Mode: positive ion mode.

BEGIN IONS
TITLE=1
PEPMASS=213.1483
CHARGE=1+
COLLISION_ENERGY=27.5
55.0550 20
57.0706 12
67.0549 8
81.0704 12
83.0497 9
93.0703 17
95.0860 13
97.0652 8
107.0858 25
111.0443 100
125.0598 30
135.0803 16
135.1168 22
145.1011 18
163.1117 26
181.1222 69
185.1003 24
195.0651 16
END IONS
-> C12H21O3+; most likely C12H20O3 as [M+H]+. No structure assigned.
Peak assignments: 55.0550 C4H7+; 57.0706 C4H9+; 67.0549 C5H7+; 81.0704 C6H9+; 83.0497 C5H7O+; 93.0703 C7H9+; 95.0860 C7H11+; 97.0652 C6H9O+; 107.0858 C8H11+; 111.0443 C6H7O2+; 125.0598 C7H9O2+ loss of C5H12O; 135.0803 C9H11O+ loss of C3H10O2; 135.1168 C10H15+ loss of C2H6O3; 145.1011 C11H13+ loss of CH8O3; 163.1117 C11H15O+ loss of CH6O2; 181.1222 C11H17O2+ loss of CH4O

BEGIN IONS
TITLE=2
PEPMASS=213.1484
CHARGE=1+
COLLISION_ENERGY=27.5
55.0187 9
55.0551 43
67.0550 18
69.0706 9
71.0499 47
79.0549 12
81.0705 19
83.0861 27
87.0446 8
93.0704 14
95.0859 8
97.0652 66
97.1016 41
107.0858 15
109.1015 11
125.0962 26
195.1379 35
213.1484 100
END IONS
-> The ion is C12H21O3+.
Peak assignments: 55.0187 C3H3O+; 55.0551 C4H7+; 67.0550 C5H7+; 69.0706 C5H9+; 71.0499 C4H7O+; 79.0549 C6H7+; 81.0705 C6H9+; 83.0861 C6H11+; 87.0446 C4H7O2+; 93.0704 C7H9+; 95.0859 C7H11+; 97.0652 C6H9O+; 97.1016 C7H13+; 107.0858 C8H11+; 109.1015 C8H13+; 125.0962 C8H13O+ loss of C4H8O2; 195.1379 C12H19O2+ loss of H2O; 213.1484 C12H21O3+ precursor

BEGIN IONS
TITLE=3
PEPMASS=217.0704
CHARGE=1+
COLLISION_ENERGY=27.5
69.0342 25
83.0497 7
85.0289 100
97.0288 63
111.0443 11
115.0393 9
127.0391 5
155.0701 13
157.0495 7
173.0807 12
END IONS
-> The ion is C9H13O6+.
Peak assignments: 69.0342 C4H5O+; 83.0497 C5H7O+; 85.0289 C4H5O2+; 97.0288 C5H5O2+; 111.0443 C6H7O2+; 115.0393 C5H7O3+; 127.0391 C6H7O3+ loss of C3H6O3; 155.0701 C8H11O3+ loss of CH2O3; 157.0495 C7H9O4+ loss of C2H4O2; 173.0807 C8H13O4+ loss of CO2

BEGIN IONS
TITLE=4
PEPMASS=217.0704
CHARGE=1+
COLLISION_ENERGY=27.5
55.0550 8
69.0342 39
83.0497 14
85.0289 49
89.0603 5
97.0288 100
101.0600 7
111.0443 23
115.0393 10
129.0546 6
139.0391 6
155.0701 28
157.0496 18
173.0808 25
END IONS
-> The ion is C9H13O6+.
Peak assignments: 55.0550 C4H7+; 69.0342 C4H5O+; 83.0497 C5H7O+; 85.0289 C4H5O2+; 89.0603 C4H9O2+; 97.0288 C5H5O2+; 101.0600 C5H9O2+; 111.0443 C6H7O2+; 115.0393 C5H7O3+; 129.0546 C6H9O3+ loss of C3H4O3; 139.0391 C7H7O3+ loss of C2H6O3; 155.0701 C8H11O3+ loss of CH2O3; 157.0496 C7H9O4+ loss of C2H4O2; 173.0808 C8H13O4+ loss of CO2

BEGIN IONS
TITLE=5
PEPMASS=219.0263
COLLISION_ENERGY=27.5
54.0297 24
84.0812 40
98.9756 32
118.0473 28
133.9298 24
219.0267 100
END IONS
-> Unassigned.

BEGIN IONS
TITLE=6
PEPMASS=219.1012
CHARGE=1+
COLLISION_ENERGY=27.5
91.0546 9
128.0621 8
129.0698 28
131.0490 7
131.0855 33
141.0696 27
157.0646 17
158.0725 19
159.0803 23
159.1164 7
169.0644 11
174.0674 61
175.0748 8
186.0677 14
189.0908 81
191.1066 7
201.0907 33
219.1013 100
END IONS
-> The ion is C13H15O3+.
Peak assignments: 91.0546 C7H7+; 129.0698 C10H9+ loss of C3H6O3; 131.0490 C9H7O+ loss of C4H8O2; 131.0855 C10H11+ loss of C3H4O3; 141.0696 C11H9+ loss of C2H6O3; 157.0646 C11H9O+ loss of C2H6O2; 158.0725 C11H10O+•; 159.0803 C11H11O+ loss of C2H4O2; 169.0644 C12H9O+ loss of CH6O2; 174.0674 C11H10O2+•; 175.0748 C11H11O2+ loss of C2H4O; 186.0677 C12H10O2+•; 189.0908 C12H13O2+ loss of CH2O; 191.1066 C12H15O2+ loss of CO; 201.0907 C13H13O2+ loss of H2O; 219.1013 C13H15O3+ precursor

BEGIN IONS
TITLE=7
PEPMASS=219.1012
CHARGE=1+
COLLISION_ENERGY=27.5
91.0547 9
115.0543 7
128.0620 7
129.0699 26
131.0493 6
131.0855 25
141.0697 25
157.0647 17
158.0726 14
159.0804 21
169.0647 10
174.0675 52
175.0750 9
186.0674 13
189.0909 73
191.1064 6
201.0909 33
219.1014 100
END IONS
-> The ion is C13H15O3+.
Peak assignments: 91.0547 C7H7+; 115.0543 C9H7+; 129.0699 C10H9+ loss of C3H6O3; 131.0493 C9H7O+ loss of C4H8O2; 131.0855 C10H11+ loss of C3H4O3; 141.0697 C11H9+ loss of C2H6O3; 157.0647 C11H9O+ loss of C2H6O2; 158.0726 C11H10O+•; 159.0804 C11H11O+ loss of C2H4O2; 169.0647 C12H9O+ loss of CH6O2; 174.0675 C11H10O2+•; 175.0750 C11H11O2+ loss of C2H4O; 186.0674 C12H10O2+•; 189.0909 C12H13O2+ loss of CH2O; 191.1064 C12H15O2+ loss of CO; 201.0909 C13H13O2+ loss of H2O; 219.1014 C13H15O3+ precursor

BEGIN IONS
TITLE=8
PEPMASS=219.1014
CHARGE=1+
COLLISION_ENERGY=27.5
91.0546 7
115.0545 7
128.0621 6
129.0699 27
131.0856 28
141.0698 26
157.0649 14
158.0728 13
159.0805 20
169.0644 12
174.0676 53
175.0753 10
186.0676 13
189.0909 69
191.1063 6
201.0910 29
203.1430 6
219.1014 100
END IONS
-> The ion is C13H15O3+.
Peak assignments: 91.0546 C7H7+; 115.0545 C9H7+; 129.0699 C10H9+ loss of C3H6O3; 131.0856 C10H11+ loss of C3H4O3; 141.0698 C11H9+ loss of C2H6O3; 157.0649 C11H9O+ loss of C2H6O2; 158.0728 C11H10O+•; 159.0805 C11H11O+ loss of C2H4O2; 169.0644 C12H9O+ loss of CH6O2; 174.0676 C11H10O2+•; 175.0753 C11H11O2+ loss of C2H4O; 186.0676 C12H10O2+•; 189.0909 C12H13O2+ loss of CH2O; 191.1063 C12H15O2+ loss of CO; 201.0910 C13H13O2+ loss of H2O; 219.1014 C13H15O3+ precursor

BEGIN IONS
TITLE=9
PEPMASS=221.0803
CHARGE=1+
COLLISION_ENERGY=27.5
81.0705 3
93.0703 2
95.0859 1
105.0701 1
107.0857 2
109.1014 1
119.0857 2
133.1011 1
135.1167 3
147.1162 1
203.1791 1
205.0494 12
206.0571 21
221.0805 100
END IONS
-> The ion is C12H13O4+.
Peak assignments: 81.0705 C6H9+; 93.0703 C7H9+; 105.0701 C8H9+; 107.0857 C8H11+; 119.0857 C9H11+; 133.1011 C10H13+ loss of C2O4; 205.0494 C11H9O4+ loss of CH4; 206.0571 C11H10O4+•; 221.0805 C12H13O4+ precursor

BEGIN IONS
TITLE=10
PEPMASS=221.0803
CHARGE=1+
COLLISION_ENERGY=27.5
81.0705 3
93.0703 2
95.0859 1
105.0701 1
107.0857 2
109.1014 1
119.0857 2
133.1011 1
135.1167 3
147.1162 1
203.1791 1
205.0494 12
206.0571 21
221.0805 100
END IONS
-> The ion is C12H13O4+.
Peak assignments: 81.0705 C6H9+; 93.0703 C7H9+; 105.0701 C8H9+; 107.0857 C8H11+; 119.0857 C9H11+; 133.1011 C10H13+ loss of C2O4; 205.0494 C11H9O4+ loss of CH4; 206.0571 C11H10O4+•; 221.0805 C12H13O4+ precursor

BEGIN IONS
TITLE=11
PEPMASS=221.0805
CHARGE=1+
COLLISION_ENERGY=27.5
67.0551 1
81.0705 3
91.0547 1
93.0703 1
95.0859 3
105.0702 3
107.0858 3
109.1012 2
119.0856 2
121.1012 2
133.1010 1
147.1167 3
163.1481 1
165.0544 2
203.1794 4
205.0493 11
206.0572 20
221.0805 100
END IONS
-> The ion is C12H13O4+.
Peak assignments: 67.0551 C5H7+; 81.0705 C6H9+; 91.0547 C7H7+; 93.0703 C7H9+; 105.0702 C8H9+; 107.0858 C8H11+; 119.0856 C9H11+; 121.1012 C9H13+ loss of C3O4; 133.1010 C10H13+ loss of C2O4; 165.0544 C9H9O3+ loss of C3H4O; 205.0493 C11H9O4+ loss of CH4; 206.0572 C11H10O4+•; 221.0805 C12H13O4+ precursor

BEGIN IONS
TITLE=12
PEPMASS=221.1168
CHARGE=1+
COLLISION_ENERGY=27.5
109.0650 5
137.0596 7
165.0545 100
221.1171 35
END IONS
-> The ion is C13H17O3+.
Peak assignments: 109.0650 C7H9O+; 137.0596 C8H9O2+ loss of C5H8O; 165.0545 C9H9O3+ loss of C4H8; 221.1171 C13H17O3+ precursor

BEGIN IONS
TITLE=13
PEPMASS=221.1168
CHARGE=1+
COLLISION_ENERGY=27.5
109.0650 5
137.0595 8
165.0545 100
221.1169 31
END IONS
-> The ion is C13H17O3+.
Peak assignments: 109.0650 C7H9O+; 137.0595 C8H9O2+ loss of C5H8O; 165.0545 C9H9O3+ loss of C4H8; 221.1169 C13H17O3+ precursor

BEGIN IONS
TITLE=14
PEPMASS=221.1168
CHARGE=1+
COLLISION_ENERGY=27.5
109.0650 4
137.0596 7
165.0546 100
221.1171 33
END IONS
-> The ion is C13H17O3+.
Peak assignments: 109.0650 C7H9O+; 137.0596 C8H9O2+ loss of C5H8O; 165.0546 C9H9O3+ loss of C4H8; 221.1171 C13H17O3+ precursor

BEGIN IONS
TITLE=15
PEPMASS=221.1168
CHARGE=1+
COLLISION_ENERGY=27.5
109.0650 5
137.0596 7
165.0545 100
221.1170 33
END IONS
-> The ion is C13H17O3+.
Peak assignments: 109.0650 C7H9O+; 137.0596 C8H9O2+ loss of C5H8O; 165.0545 C9H9O3+ loss of C4H8; 221.1170 C13H17O3+ precursor

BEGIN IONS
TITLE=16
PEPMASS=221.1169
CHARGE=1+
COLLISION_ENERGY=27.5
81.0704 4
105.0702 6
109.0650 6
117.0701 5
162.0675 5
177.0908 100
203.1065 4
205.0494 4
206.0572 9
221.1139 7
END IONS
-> The ion is C13H17O3+.
Peak assignments: 81.0704 C6H9+; 105.0702 C8H9+; 109.0650 C7H9O+; 117.0701 C9H9+; 177.0908 C11H13O2+ loss of C2H4O; 203.1065 C13H15O2+ loss of H2O

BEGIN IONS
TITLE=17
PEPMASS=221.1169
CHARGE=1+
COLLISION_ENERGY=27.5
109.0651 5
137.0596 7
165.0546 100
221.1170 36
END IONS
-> The ion is C13H17O3+.
Peak assignments: 109.0651 C7H9O+; 137.0596 C8H9O2+ loss of C5H8O; 165.0546 C9H9O3+ loss of C4H8; 221.1170 C13H17O3+ precursor

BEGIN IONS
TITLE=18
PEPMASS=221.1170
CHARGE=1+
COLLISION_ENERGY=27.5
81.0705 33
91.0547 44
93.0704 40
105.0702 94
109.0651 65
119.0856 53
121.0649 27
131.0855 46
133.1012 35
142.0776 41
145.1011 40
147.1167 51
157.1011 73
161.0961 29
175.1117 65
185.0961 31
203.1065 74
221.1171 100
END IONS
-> The ion is C13H17O3+.
Peak assignments: 81.0705 C6H9+; 91.0547 C7H7+; 93.0704 C7H9+; 105.0702 C8H9+; 109.0651 C7H9O+; 119.0856 C9H11+; 121.0649 C8H9O+; 131.0855 C10H11+ loss of C3H6O3; 133.1012 C10H13+ loss of C3H4O3; 142.0776 C11H10+•; 145.1011 C11H13+ loss of C2H4O3; 147.1167 C11H15+ loss of C2H2O3; 157.1011 C12H13+ loss of CH2O2 + H2O; 161.0961 C11H13O+ loss of C2H4O2; 175.1117 C12H15O+ loss of CH2O2; 185.0961 C13H13O+ loss of 2 H2O; 203.1065 C13H15O2+ loss of H2O; 221.1171 C13H17O3+ precursor

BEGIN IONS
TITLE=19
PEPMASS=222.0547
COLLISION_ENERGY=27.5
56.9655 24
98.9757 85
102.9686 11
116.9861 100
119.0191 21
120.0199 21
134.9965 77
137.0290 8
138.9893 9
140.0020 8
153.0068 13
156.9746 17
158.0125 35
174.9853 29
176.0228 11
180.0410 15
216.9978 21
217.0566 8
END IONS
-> Unassigned.

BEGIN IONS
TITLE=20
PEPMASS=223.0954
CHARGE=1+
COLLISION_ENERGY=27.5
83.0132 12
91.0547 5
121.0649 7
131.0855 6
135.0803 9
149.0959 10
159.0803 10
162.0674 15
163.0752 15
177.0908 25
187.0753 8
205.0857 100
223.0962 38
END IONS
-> C12H15O4+; most likely C12H14O4 as [M+H]+. No structure assigned.
Peak assignments: 83.0132 C4H3O2+; 91.0547 C7H7+; 121.0649 C8H9O+; 131.0855 C10H11+ loss of C2H4O4; 135.0803 C9H11O+ loss of C3H4O3; 149.0959 C10H13O+ loss of C2H2O3; 159.0803 C11H11O+ loss of CH2O2 + H2O; 162.0674 C10H10O2+•; 163.0752 C10H11O2+ loss of C2H4O2; 177.0908 C11H13O2+ loss of CH2O2; 187.0753 C12H11O2+ loss of 2 H2O; 205.0857 C12H13O3+ loss of H2O; 223.0962 C12H15O4+ precursor

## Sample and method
Organism listed for the study: Hypericum longistylum
Mass spectrometer: Q Exactive
Project: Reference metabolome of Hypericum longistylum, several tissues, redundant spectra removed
